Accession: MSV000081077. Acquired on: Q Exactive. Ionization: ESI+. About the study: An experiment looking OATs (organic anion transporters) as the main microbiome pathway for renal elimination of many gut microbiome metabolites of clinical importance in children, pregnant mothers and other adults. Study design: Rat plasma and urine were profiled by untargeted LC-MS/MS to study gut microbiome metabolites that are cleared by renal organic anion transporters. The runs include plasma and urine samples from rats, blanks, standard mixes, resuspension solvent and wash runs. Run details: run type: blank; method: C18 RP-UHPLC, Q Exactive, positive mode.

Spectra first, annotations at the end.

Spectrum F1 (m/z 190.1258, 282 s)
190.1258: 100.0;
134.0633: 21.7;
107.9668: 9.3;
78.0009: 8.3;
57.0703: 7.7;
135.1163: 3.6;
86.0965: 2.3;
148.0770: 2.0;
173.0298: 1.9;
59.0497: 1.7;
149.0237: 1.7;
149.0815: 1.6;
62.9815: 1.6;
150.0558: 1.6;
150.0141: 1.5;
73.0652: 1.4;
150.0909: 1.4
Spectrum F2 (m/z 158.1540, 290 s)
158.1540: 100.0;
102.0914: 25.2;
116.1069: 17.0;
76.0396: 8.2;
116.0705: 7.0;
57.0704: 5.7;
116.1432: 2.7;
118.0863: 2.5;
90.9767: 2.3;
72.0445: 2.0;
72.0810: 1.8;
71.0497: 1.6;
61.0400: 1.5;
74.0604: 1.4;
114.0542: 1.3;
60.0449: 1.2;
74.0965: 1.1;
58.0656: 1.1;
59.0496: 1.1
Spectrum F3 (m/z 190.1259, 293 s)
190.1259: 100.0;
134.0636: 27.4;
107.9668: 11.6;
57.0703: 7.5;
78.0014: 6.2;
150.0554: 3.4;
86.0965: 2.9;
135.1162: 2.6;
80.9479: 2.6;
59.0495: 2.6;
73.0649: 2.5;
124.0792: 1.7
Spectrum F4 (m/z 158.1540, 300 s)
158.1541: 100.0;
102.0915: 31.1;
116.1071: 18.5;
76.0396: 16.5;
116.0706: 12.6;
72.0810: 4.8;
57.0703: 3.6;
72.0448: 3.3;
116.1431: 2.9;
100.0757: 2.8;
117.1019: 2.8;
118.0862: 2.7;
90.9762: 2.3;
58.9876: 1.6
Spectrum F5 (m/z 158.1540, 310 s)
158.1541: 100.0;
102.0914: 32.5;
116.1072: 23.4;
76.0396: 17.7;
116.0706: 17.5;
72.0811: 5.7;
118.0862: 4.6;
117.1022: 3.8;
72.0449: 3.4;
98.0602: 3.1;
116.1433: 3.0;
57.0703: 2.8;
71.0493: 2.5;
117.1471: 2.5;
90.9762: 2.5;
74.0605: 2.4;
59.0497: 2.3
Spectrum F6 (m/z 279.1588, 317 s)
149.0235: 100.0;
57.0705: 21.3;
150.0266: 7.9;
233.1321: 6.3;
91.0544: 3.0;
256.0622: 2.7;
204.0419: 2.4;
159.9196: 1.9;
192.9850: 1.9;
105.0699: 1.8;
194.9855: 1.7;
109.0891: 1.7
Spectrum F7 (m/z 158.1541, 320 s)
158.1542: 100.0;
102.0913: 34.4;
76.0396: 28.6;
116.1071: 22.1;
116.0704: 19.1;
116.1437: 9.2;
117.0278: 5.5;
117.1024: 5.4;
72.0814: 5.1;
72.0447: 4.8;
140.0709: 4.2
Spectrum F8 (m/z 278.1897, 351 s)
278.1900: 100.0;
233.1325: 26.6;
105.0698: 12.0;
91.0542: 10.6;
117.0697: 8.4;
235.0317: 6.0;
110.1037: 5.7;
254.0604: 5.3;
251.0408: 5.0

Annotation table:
F1 (190.1258): The ion is C9H20NOS+.
Peak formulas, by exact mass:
190.1258: C9H20NOS+ (precursor)
134.0633: C5H12NOS+ (loss of C4H8)
86.0965: C5H12N+ (loss of C4H8OS)
78.0009: CH4NOS+ (loss of C8H16)
73.0652: C4H9O+ (loss of C5H11NS)
59.0497: C3H7O+ (loss of C6H13NS)
57.0703: C4H9+ (loss of C5H11NOS)
F2 (158.1540): C9H20NO+; most likely C9H19NO as [M+H]+. No structure assigned. Confidence 0.94.
Candidates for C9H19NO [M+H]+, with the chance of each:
N,N-dibutylformamide, CCCCN(C=O)CCCC: 0.05
N-butyl-N-propylacetamide, CCCCN(CCC)C(C)=O: 0.04
2-butyl-6-methyloxazinane, CCCCN1CCCC(C)O1: 0.04
something else: 0.87
Peak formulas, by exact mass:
158.1540: C9H20NO+ (precursor)
116.1432: C7H18N+ (loss of C2H2O)
116.1069: C6H14NO+ (loss of C3H6)
102.0914: C5H12NO+ (loss of C4H8)
74.0965: C4H12N+ (loss of C5H8O)
74.0604: C3H8NO+ (loss of C6H12)
72.0810: C4H10N+ (loss of C5H10O)
72.0445: C3H6NO+ (loss of C6H14)
71.0497: C4H7O+ (loss of C5H13N)
60.0449: C2H6NO+ (loss of C7H14)
59.0496: C3H7O+ (loss of C6H13N)
58.0656: C3H8N+ (loss of C6H12O)
57.0704: C4H9+ (loss of C5H11NO)
F3 (190.1259): The ion is C9H20NOS+. Confidence 0.98.
Peak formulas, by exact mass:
190.1259: C9H20NOS+ (precursor)
134.0636: C5H12NOS+ (loss of C4H8)
86.0965: C5H12N+ (loss of C4H8OS)
78.0014: CH4NOS+ (loss of C8H16)
73.0649: C4H9O+ (loss of C5H11NS)
59.0495: C3H7O+ (loss of C6H13NS)
57.0703: C4H9+ (loss of C5H11NOS)
F4 (158.1540): C9H20NO+; most likely C9H19NO as [M+H]+. No structure assigned. Confidence 0.97.
Peak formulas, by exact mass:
158.1541: C9H20NO+ (precursor)
116.1431: C7H18N+ (loss of C2H2O)
116.1071: C6H14NO+ (loss of C3H6)
102.0915: C5H12NO+ (loss of C4H8)
100.0757: C5H10NO+ (loss of C4H10)
72.0810: C4H10N+ (loss of C5H10O)
72.0448: C3H6NO+ (loss of C6H14)
57.0703: C4H9+ (loss of C5H11NO)
F5 (158.1540): C9H20NO+; most likely C9H19NO as [M+H]+. No structure assigned.
Peak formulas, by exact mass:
158.1541: C9H20NO+ (precursor)
116.1433: C7H18N+ (loss of C2H2O)
116.1072: C6H14NO+ (loss of C3H6)
102.0914: C5H12NO+ (loss of C4H8)
74.0605: C3H8NO+ (loss of C6H12)
72.0811: C4H10N+ (loss of C5H10O)
72.0449: C3H6NO+ (loss of C6H14)
71.0493: C4H7O+ (loss of C5H13N)
59.0497: C3H7O+ (loss of C6H13N)
57.0703: C4H9+ (loss of C5H11NO)
F6 (279.1588): C16H23O4+; most likely C16H22O4 as [M+H]+. No structure assigned. Class: Benzene and substituted derivatives.
Candidates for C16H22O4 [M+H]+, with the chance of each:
Dibutyl phthalate, CCCCOC(=O)c1ccccc1C(=O)OCCCC: 0.30
Diisobutyl phthalate, CC(C)COC(=O)c1ccccc1C(=O)OCC(C)C: 0.11
something else: 0.59
Peak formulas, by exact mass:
149.0235: C8H5O3+ (loss of C8H18O)
57.0705: C4H9+
F7 (158.1541): C9H20NO+; most likely C9H19NO as [M+H]+. No structure assigned. Confidence 0.98.
Peak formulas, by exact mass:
158.1542: C9H20NO+ (precursor)
116.1437: C7H18N+ (loss of C2H2O)
116.1071: C6H14NO+ (loss of C3H6)
102.0913: C5H12NO+ (loss of C4H8)
72.0814: C4H10N+ (loss of C5H10O)
72.0447: C3H6NO+ (loss of C6H14)
F8 (278.1897): The ion is C20H24N+. Confidence 1.00.
Peak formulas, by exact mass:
278.1900: C20H24N+ (precursor)
233.1325: C18H17+ (loss of C2H7N)
117.0697: C9H9+ (loss of C11H15N)
105.0698: C8H9+ (loss of C12H15N)
91.0542: C7H7+ (loss of C13H17N)
